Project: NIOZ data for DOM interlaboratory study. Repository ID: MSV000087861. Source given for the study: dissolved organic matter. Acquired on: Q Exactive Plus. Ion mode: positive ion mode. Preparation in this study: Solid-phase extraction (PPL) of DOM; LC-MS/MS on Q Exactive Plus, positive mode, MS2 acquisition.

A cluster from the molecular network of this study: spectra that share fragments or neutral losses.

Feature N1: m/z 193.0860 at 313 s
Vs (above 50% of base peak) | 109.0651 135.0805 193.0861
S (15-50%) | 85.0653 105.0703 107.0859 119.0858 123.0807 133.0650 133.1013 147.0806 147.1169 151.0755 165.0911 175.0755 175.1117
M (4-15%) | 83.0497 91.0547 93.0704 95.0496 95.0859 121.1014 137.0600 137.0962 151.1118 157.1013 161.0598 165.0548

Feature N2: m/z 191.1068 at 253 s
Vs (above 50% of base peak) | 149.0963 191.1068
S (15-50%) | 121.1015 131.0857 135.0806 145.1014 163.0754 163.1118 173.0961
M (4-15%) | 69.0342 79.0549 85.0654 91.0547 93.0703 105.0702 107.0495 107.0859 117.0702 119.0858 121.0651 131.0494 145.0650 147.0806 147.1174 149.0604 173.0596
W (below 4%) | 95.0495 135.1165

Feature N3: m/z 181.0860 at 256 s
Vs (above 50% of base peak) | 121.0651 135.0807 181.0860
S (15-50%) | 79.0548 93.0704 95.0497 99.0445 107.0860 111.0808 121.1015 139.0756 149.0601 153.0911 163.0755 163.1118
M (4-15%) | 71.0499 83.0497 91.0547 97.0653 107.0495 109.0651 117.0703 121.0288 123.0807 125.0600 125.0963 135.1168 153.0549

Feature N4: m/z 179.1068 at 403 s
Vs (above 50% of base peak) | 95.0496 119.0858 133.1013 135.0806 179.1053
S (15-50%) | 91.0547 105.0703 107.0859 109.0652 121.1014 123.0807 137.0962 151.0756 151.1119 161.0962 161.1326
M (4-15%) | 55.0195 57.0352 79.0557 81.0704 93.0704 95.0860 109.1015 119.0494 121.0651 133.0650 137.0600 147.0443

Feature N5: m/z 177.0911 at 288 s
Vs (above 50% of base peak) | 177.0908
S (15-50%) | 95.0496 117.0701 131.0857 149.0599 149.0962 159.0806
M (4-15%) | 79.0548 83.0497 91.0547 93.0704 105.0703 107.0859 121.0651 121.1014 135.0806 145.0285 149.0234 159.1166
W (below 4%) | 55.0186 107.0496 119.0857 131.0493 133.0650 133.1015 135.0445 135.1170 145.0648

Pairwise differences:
N4 - N5: 2.0157 (+H2)
N3 - N4: 1.9793 (+O -CH2)
N2 - N4: 12.0001 (+C)
N1 - N4: 13.9792 (+O -H2)

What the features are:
N4: Fragments: 135.0806 C9H11O+, 133.1013 C10H13+. C11H14O2, [M+H]+: Cc1cc(O)c(OC)cc1CC=C or an isomer (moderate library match).
N5: The ion is C11H13O2+.
N3: The ion is C10H13O3+.
N2: The ion is C12H15O2+. Possibly formed in the source.
N1: The ion is C11H13O3+.
